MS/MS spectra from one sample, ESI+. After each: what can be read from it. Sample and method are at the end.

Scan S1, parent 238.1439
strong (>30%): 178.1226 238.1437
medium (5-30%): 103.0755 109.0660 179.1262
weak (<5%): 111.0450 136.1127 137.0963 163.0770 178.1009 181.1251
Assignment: The ion is C13H20NO3+. Confidence 1.00. Eluted at 4.0 min.
Peak assignments: 238.1437: precursor; 178.1226: C11H16NO+ (C2H4O2 lost); 137.0963: C9H13O+ (C4H7NO2 lost); 136.1127: C9H14N+ (C4H6O3 lost); 103.0755: C5H11O2+ (C8H9NO lost)

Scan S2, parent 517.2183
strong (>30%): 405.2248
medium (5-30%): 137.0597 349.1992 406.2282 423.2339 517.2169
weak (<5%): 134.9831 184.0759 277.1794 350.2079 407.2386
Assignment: Not annotated. Eluted at 4.1 min.

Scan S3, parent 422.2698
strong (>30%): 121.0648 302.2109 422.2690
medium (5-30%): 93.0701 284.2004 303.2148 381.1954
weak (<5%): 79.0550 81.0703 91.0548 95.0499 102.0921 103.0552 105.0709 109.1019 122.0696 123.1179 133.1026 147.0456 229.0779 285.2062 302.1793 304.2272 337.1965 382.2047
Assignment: The ion is C27H36NO3+. Confidence 0.97. Eluted at 4.1 min.
Peak assignments: 422.2690: precursor; 304.2272: C19H30NO2+ (C8H6O lost); 302.2109: C19H28NO2+ (C8H8O lost); 284.2004: C19H26NO+ (C8H10O2 lost); 121.0648: C8H9O+; 103.0552: C8H7+; 102.0921: C5H12NO+; 95.0499: C6H7O+; 93.0701: C7H9+; 91.0548: C7H7+

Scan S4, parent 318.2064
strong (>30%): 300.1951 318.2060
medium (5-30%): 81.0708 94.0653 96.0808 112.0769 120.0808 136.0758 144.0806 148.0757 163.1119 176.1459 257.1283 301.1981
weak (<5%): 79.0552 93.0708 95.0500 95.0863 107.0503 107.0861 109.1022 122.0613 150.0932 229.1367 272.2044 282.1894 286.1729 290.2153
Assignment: The ion is C19H28NO3+. Confidence 1.00. Eluted at 4.1 min.
Peak assignments: 318.2060: precursor; 300.1951: C19H26NO2+ (H2O lost); 163.1119: C11H15O+ (C8H13NO2 lost); 148.0757: C9H10NO+ (C10H18O2 lost); 144.0806: C10H10N+ (C9H18O3 lost); 136.0758: C8H10NO+ (C11H18O2 lost); 120.0808: C8H10N+ (C11H18O3 lost); 107.0861: C8H11+; 96.0808: C6H10N+; 95.0863: C7H11+; 95.0500: C6H7O+; 94.0653: C6H8N+; 93.0708: C7H9+; 81.0708: C6H9+; 79.0552: C6H7+

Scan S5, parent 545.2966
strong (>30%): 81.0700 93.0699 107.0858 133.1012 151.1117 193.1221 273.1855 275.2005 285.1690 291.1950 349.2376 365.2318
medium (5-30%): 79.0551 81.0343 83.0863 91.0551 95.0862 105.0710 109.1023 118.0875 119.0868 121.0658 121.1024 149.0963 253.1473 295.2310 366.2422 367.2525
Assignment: The ion is C27H45O11+. Confidence 0.93. Eluted at 4.1 min.
Peak assignments: 366.2422: C21H34O5+•; 365.2318: C21H33O5+ (C6H12O6 lost); 349.2376: C21H33O4+ (C6H12O7 lost); 291.1950: C18H27O3+; 285.1690: C15H25O5+; 275.2005: C18H27O2+; 273.1855: C18H25O2+; 193.1221: C12H17O2+; 151.1117: C10H15O+; 149.0963: C10H13O+; 133.1012: C10H13+; 107.0858: C8H11+; 95.0862: C7H11+; 93.0699: C7H9+; 91.0551: C7H7+; 83.0863: C6H11+; 81.0700: C6H9+; 81.0343: C5H5O+; 79.0551: C6H7+

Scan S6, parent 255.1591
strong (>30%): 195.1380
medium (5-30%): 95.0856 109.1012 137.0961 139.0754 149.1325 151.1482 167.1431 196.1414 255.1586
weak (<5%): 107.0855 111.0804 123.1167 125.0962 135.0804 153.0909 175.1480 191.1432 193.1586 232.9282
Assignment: Likely formula C14H22O4 ([M+H]+, ion C14H23O4+). Confidence 0.90. Eluted at 4.2 min.
Peak assignments: 255.1586: precursor; 195.1380: C12H19O2+ (C2H4O2 lost); 191.1432: C13H19O+ (CH2O2 + H2O lost); 167.1431: C11H19O+ (C3H4O3 lost); 151.1482: C11H19+ (C3H4O4 lost); 149.1325: C11H17+ (C3H6O4 lost); 139.0754: C8H11O2+ (C6H12O2 lost); 137.0961: C9H13O+ (C5H10O3 lost); 135.0804: C9H11O+ (C5H12O3 lost); 125.0962: C8H13O+ (C6H10O3 lost); 109.1012: C8H13+ (C6H10O4 lost); 95.0856: C7H11+ (C7H12O4 lost)

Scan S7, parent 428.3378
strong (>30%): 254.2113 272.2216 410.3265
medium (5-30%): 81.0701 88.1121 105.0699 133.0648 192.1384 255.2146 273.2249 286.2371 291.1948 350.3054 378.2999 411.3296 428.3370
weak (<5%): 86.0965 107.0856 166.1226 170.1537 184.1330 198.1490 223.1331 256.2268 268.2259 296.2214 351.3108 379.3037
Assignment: Best ion formula, uncertain: C24H46NO5+. Confidence 0.88. Eluted at 4.2 min.
Peak assignments: 428.3370: precursor; 410.3265: C24H44NO4+ (H2O lost); 378.2999: C23H40NO3+ (CH6O2 lost); 350.3054: C22H40NO2+ (C2H6O3 lost); 296.2214: C17H30NO3+ (C7H16O2 lost); 286.2371: C16H32NO3+ (C8H14O2 lost); 272.2216: C15H30NO3+ (C9H16O2 lost); 254.2113: C15H28NO2+ (C9H18O3 lost); 198.1490: C11H20NO2+; 192.1384: C12H18NO+; 184.1330: C10H18NO2+; 170.1537: C10H20NO+; 133.0648: C9H9O+; 105.0699: C8H9+; 88.1121: C5H14N+; 81.0701: C6H9+

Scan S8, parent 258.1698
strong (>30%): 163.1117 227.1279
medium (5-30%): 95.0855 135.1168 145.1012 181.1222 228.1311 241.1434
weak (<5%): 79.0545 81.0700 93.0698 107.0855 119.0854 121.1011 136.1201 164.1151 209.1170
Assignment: Likely formula C13H20O4 ([M+NH4]+, ion C13H24NO4+). Confidence 0.99. Eluted at 4.3 min.
Peak assignments: 241.1434: C13H21O4+ (NH3 lost); 227.1279: C12H19O4+ (CH5N lost); 181.1222: C11H17O2+ (C2H7NO2 lost); 163.1117: C11H15O+ (C2H9NO3 lost); 145.1012: C11H13+ (C2H11NO4 lost); 135.1168: C10H15+ (C3H9NO4 lost); 95.0855: C7H11+ (C6H13NO4 lost); 93.0698: C7H9+ (C6H15NO4 lost)

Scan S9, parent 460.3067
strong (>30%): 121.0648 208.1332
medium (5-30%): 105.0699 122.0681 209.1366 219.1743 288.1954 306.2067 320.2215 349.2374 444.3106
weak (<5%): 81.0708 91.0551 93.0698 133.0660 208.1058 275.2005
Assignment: Not annotated. Eluted at 4.3 min.

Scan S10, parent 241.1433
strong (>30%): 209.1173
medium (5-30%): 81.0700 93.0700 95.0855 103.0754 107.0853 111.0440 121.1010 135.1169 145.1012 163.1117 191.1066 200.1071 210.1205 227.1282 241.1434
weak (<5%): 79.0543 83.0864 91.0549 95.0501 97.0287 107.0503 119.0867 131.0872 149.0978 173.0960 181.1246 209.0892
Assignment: Likely formula C13H20O4 ([M+H]+, ion C13H21O4+). Confidence 0.97. Eluted at 4.3 min.
Possible structures for C13H20O4 [M+H]+ (probability): methyl 7-(3-hydroxy-5-oxocyclopenten-1-yl)heptanoate, COC(=O)CCCCCCC1=CC(O)CC1=O: 17%; methyl 7-(2,5-dioxocyclopentyl)heptanoate, COC(=O)CCCCCCC1C(=O)CCC1=O: 3%; not listed: 80%
Peak assignments: 241.1434: precursor; 227.1282: C12H19O4+ (CH2 lost); 209.1173: C12H17O3+ (CH4O lost); 191.1066: C12H15O2+ (CH6O2 lost); 173.0960: C12H13O+ (CH8O3 lost); 163.1117: C11H15O+ (C2H6O3 lost); 145.1012: C11H13+ (C2H8O4 lost); 135.1169: C10H15+ (C3H6O4 lost); 111.0440: C6H7O2+ (C7H14O2 lost); 107.0853: C8H11+ (C5H10O4 lost); 103.0754: C5H11O2+ (C8H10O2 lost); 97.0287: C5H5O2+ (C8H16O2 lost); 95.0855: C7H11+ (C6H10O4 lost); 93.0700: C7H9+ (C6H12O4 lost); 81.0700: C6H9+ (C7H12O4 lost); 79.0543: C6H7+ (C7H14O4 lost)

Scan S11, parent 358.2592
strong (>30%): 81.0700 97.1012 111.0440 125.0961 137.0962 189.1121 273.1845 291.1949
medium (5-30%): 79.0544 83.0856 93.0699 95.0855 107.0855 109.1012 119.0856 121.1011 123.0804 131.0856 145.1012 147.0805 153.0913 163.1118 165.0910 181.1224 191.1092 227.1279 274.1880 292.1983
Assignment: Likely formula C19H32O5 ([M+NH4]+, ion C19H36NO5+). Confidence 0.99. Eluted at 4.4 min.
Peak assignments: 291.1949: C18H27O3+ (CH9NO2 lost); 273.1845: C18H25O2+ (CH11NO3 lost); 227.1279: C12H19O4+ (C7H17NO lost); 189.1121: C9H17O4+ (C10H19NO lost); 181.1224: C11H17O2+ (C8H19NO3 lost); 165.0910: C10H13O2+ (C9H23NO3 lost); 163.1118: C11H15O+ (C8H21NO4 lost); 153.0913: C9H13O2+; 147.0805: C10H11O+; 145.1012: C11H13+; 137.0962: C9H13O+; 131.0856: C10H11+; 125.0961: C8H13O+; 123.0804: C8H11O+; 119.0856: C9H11+; 111.0440: C6H7O2+; 109.1012: C8H13+; 107.0855: C8H11+; 97.1012: C7H13+; 95.0855: C7H11+; 93.0699: C7H9+; 83.0856: C6H11+; 81.0700: C6H9+; 79.0544: C6H7+

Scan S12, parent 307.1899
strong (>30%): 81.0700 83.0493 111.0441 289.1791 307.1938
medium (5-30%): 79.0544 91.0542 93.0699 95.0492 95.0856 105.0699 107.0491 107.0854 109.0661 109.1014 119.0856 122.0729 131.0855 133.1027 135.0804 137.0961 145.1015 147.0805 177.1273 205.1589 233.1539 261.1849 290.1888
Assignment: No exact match. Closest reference: FA 18:2;O3 ([M+H-2H2O]+ 293.2111), shifted by +13.9793 (+O -H2). Ion formula C18H27O4+. Treat the relationship as a lead only. Eluted at 4.6 min.
Peak assignments: 307.1938: precursor; 289.1791: C18H25O3+ (H2O lost); 261.1849: C17H25O2+ (CH2O2 lost); 147.0805: C10H11O+ (C8H16O3 lost); 145.1015: C11H13+ (C7H14O4 lost); 137.0961: C9H13O+ (C9H14O3 lost); 135.0804: C9H11O+ (C9H16O3 lost); 131.0855: C10H11+ (C8H16O4 lost); 119.0856: C9H11+ (C9H16O4 lost); 111.0441: C6H7O2+ (C12H20O2 lost); 109.1014: C8H13+ (C10H14O4 lost); 107.0854: C8H11+; 107.0491: C7H7O+; 105.0699: C8H9+; 95.0856: C7H11+; 95.0492: C6H7O+; 93.0699: C7H9+; 91.0542: C7H7+; 83.0493: C5H7O+; 81.0700: C6H9+; 79.0544: C6H7+

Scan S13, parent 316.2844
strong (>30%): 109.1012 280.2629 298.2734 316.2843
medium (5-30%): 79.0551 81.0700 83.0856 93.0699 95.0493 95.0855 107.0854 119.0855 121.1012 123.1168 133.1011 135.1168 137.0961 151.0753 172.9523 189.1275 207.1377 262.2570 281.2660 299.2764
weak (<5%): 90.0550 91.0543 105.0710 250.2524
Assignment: Likely formula C18H37NO3 ([M+H]+, ion C18H38NO3+). Confidence 0.91. Eluted at 4.7 min.
Peak assignments: 316.2843: precursor; 298.2734: C18H36NO2+ (H2O lost); 280.2629: C18H34NO+ (2 H2O lost); 250.2524: C17H32N+ (CH6O3 lost); 137.0961: C9H13O+ (C9H25NO2 lost); 135.1168: C10H15+ (C8H23NO3 lost); 133.1011: C10H13+ (C8H25NO3 lost); 123.1168: C9H15+ (C9H23NO3 lost); 119.0855: C9H11+ (C9H27NO3 lost); 109.1012: C8H13+; 107.0854: C8H11+; 95.0855: C7H11+; 95.0493: C6H7O+; 93.0699: C7H9+; 91.0543: C7H7+; 90.0550: C3H8NO2+; 83.0856: C6H11+; 81.0700: C6H9+; 79.0551: C6H7+

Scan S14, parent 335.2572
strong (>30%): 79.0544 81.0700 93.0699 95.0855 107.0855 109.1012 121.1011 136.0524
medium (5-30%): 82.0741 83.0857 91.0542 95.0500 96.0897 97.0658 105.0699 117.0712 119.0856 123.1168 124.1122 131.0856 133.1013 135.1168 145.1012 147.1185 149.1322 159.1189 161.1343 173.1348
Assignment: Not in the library, but it fragments like FA 20:3 offset by +27.9949 = +CO. Likely C21H34O3, observed as [M+H]+. Treat the relationship as a lead only. Eluted at 4.7 min.
Peak assignments: 149.1322: C11H17+ (C10H18O3 lost); 145.1012: C11H13+ (C10H22O3 lost); 135.1168: C10H15+; 133.1013: C10H13+; 131.0856: C10H11+; 123.1168: C9H15+; 119.0856: C9H11+; 109.1012: C8H13+; 107.0855: C8H11+; 105.0699: C8H9+; 97.0658: C6H9O+; 95.0855: C7H11+; 95.0500: C6H7O+; 93.0699: C7H9+; 91.0542: C7H7+; 83.0857: C6H11+; 81.0700: C6H9+; 79.0544: C6H7+

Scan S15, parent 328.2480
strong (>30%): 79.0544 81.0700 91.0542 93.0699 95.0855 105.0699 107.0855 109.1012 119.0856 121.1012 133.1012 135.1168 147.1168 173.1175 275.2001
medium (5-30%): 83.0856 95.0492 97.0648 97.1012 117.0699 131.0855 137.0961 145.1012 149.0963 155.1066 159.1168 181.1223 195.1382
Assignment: Likely formula C18H30O4 ([M+NH4]+, ion C18H34NO4+). Confidence 0.99. Eluted at 4.7 min.
Peak assignments: 275.2001: C18H27O2+ (2 H2O + NH3 lost); 195.1382: C12H19O2+ (C6H15NO2 lost); 181.1223: C11H17O2+ (C7H17NO2 lost); 173.1175: C9H17O3+ (C9H17NO lost); 159.1168: C12H15+ (C6H19NO4 lost); 155.1066: C9H15O2+ (C9H19NO2 lost); 149.0963: C10H13O+ (C8H21NO3 lost); 147.1168: C11H15+ (C7H19NO4 lost); 145.1012: C11H13+ (C7H21NO4 lost); 137.0961: C9H13O+ (C9H21NO3 lost); 135.1168: C10H15+ (C8H19NO4 lost); 133.1012: C10H13+ (C8H21NO4 lost); 131.0855: C10H11+ (C8H23NO4 lost); 119.0856: C9H11+; 117.0699: C9H9+; 109.1012: C8H13+; 107.0855: C8H11+; 105.0699: C8H9+; 97.1012: C7H13+; 97.0648: C6H9O+; 95.0855: C7H11+; 95.0492: C6H7O+; 93.0699: C7H9+; 91.0542: C7H7+; 83.0856: C6H11+; 81.0700: C6H9+; 79.0544: C6H7+

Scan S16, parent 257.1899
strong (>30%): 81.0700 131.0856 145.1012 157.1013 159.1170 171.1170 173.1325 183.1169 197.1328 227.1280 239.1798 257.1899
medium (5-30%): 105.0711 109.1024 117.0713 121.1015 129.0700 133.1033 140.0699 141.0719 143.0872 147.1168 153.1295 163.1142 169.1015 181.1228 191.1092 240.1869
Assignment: The ion is C18H25O+. Confidence 1.00. Eluted at 4.8 min.
Peak assignments: 257.1899: precursor; 240.1869: C18H24+•; 239.1798: C18H23+ (H2O lost); 197.1328: C15H17+ (C3H8O lost); 183.1169: C14H15+ (C4H10O lost); 173.1325: C13H17+ (C5H8O lost); 171.1170: C13H15+ (C5H10O lost); 169.1015: C13H13+ (C5H12O lost); 159.1170: C12H15+ (C6H10O lost); 157.1013: C12H13+ (C6H12O lost); 147.1168: C11H15+ (C7H10O lost); 145.1012: C11H13+ (C7H12O lost); 131.0856: C10H11+ (C8H14O lost); 129.0700: C10H9+ (C8H16O lost); 81.0700: C6H9+ (C12H16O lost)

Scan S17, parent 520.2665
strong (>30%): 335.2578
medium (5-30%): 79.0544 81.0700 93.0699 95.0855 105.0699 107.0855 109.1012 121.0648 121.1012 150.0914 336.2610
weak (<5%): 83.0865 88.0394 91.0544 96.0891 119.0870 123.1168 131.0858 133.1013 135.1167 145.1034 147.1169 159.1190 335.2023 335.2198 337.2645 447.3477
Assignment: The ion is C24H43NO9P+. Confidence 0.99. Eluted at 4.8 min.
Peak assignments: 335.2578: C21H35O3+ (C3H8NO6P lost); 335.2198: C20H31O4+ (C4H12NO5P lost); 150.0914: C9H12NO+; 135.1167: C10H15+; 121.0648: C8H9O+; 109.1012: C8H13+; 107.0855: C8H11+; 105.0699: C8H9+; 95.0855: C7H11+; 93.0699: C7H9+; 91.0544: C7H7+; 88.0394: C3H6NO2+; 81.0700: C6H9+; 79.0544: C6H7+

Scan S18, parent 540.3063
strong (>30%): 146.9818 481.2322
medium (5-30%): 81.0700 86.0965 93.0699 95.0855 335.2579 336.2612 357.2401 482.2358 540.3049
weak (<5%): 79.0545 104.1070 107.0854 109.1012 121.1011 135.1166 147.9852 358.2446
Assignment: The ion is C26H48NNaO7P+. Confidence 0.98. Eluted at 4.9 min.
Peak assignments: 540.3049: precursor; 481.2322: C23H39NaO7P+ (C3H9N lost); 335.2579: C21H35O3+; 146.9818: C2H5NaO4P+; 109.1012: C8H13+; 95.0855: C7H11+; 93.0699: C7H9+; 86.0965: C5H12N+; 81.0700: C6H9+; 79.0545: C6H7+

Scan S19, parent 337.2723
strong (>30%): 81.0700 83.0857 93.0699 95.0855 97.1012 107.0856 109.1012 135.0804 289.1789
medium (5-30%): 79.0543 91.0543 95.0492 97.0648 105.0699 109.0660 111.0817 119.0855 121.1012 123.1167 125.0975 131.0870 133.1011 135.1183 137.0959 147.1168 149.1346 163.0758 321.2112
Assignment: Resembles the [M+H]+ spectrum of FA 20:2 (m/z 309.2788); the precursor differs by +CO. That gives C21H36O3 ([M+H]+). The formula is firmer than the structure. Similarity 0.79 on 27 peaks. Eluted at 4.9 min.
Peak assignments: 147.1168: C11H15+ (C10H22O3 lost); 137.0959: C9H13O+; 135.0804: C9H11O+; 133.1011: C10H13+; 123.1167: C9H15+; 119.0855: C9H11+; 109.1012: C8H13+; 107.0856: C8H11+; 105.0699: C8H9+; 97.1012: C7H13+; 97.0648: C6H9O+; 95.0855: C7H11+; 95.0492: C6H7O+; 93.0699: C7H9+; 91.0543: C7H7+; 83.0857: C6H11+; 81.0700: C6H9+; 79.0543: C6H7+

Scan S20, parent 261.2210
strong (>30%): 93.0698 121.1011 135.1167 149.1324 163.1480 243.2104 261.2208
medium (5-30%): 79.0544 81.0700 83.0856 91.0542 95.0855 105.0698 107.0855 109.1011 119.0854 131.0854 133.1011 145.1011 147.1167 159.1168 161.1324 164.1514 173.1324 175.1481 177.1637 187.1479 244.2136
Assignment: The ion is C18H29O+. Confidence 1.00. Eluted at 5.0 min.
Peak assignments: 261.2208: precursor; 243.2104: C18H27+ (H2O lost); 187.1479: C14H19+ (C4H10O lost); 177.1637: C13H21+ (C5H8O lost); 175.1481: C13H19+ (C5H10O lost); 173.1324: C13H17+ (C5H12O lost); 163.1480: C12H19+ (C6H10O lost); 161.1324: C12H17+ (C6H12O lost); 159.1168: C12H15+ (C6H14O lost); 149.1324: C11H17+ (C7H12O lost); 147.1167: C11H15+ (C7H14O lost); 145.1011: C11H13+ (C7H16O lost); 135.1167: C10H15+ (C8H14O lost); 133.1011: C10H13+ (C8H16O lost); 131.0854: C10H11+ (C8H18O lost); 119.0854: C9H11+ (C9H18O lost); 109.1011: C8H13+ (C10H16O lost); 107.0855: C8H11+ (C10H18O lost); 105.0698: C8H9+ (C10H20O lost); 95.0855: C7H11+ (C11H18O lost); 93.0698: C7H9+ (C11H20O lost); 91.0542: C7H7+ (C11H22O lost); 83.0856: C6H11+ (C12H18O lost); 81.0700: C6H9+ (C12H20O lost); 79.0544: C6H7+ (C12H22O lost)

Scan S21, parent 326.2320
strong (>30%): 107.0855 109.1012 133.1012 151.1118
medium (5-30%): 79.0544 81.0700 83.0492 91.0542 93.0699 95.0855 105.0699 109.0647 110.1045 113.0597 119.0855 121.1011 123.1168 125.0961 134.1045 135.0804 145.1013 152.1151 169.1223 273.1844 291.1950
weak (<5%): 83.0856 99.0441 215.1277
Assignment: Likely formula C18H28O4 ([M+NH4]+, ion C18H32NO4+). Confidence 0.97. Eluted at 5.0 min.
Peak assignments: 291.1950: C18H27O3+ (H2O + NH3 lost); 273.1844: C18H25O2+ (2 H2O + NH3 lost); 215.1277: C11H19O4+ (C7H13N lost); 169.1223: C10H17O2+ (C8H15NO2 lost); 151.1118: C10H15O+ (C8H17NO3 lost); 145.1013: C11H13+ (C7H19NO4 lost); 135.0804: C9H11O+ (C9H21NO3 lost); 133.1012: C10H13+ (C8H19NO4 lost); 125.0961: C8H13O+; 123.1168: C9H15+; 119.0855: C9H11+; 113.0597: C6H9O2+; 109.1012: C8H13+; 109.0647: C7H9O+; 107.0855: C8H11+; 105.0699: C8H9+; 99.0441: C5H7O2+; 95.0855: C7H11+; 93.0699: C7H9+; 91.0542: C7H7+; 83.0856: C6H11+; 83.0492: C5H7O+; 81.0700: C6H9+; 79.0544: C6H7+

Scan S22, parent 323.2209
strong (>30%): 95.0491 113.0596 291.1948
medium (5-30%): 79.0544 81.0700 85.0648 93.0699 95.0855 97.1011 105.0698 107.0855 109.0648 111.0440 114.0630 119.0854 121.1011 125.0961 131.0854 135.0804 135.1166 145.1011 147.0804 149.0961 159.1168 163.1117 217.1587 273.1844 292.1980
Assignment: The ion is C19H31O4+. Confidence 0.99. Eluted at 5.0 min.
Peak assignments: 291.1948: C18H27O3+ (CH4O lost); 273.1844: C18H25O2+ (CH6O2 lost); 217.1587: C15H21O+ (C4H10O3 lost); 163.1117: C11H15O+ (C8H16O3 lost); 159.1168: C12H15+ (C7H16O4 lost); 149.0961: C10H13O+ (C9H18O3 lost); 147.0804: C10H11O+ (C9H20O3 lost); 145.1011: C11H13+ (C8H18O4 lost); 135.1166: C10H15+ (C9H16O4 lost); 135.0804: C9H11O+ (C10H20O3 lost); 131.0854: C10H11+ (C9H20O4 lost); 125.0961: C8H13O+ (C11H18O3 lost); 119.0854: C9H11+; 113.0596: C6H9O2+; 111.0440: C6H7O2+; 109.0648: C7H9O+; 107.0855: C8H11+; 105.0698: C8H9+; 97.1011: C7H13+; 95.0855: C7H11+; 95.0491: C6H7O+; 93.0699: C7H9+; 85.0648: C5H9O+; 81.0700: C6H9+; 79.0544: C6H7+

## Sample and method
Species: Zea mays
Instrument: Q-Exactive
Preparation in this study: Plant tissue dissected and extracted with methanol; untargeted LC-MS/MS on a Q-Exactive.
Treatment: untreated control
Extract: methanol
Material: corn plant tissue
Data set: Corn-Bacillus Interaction V
Keywords: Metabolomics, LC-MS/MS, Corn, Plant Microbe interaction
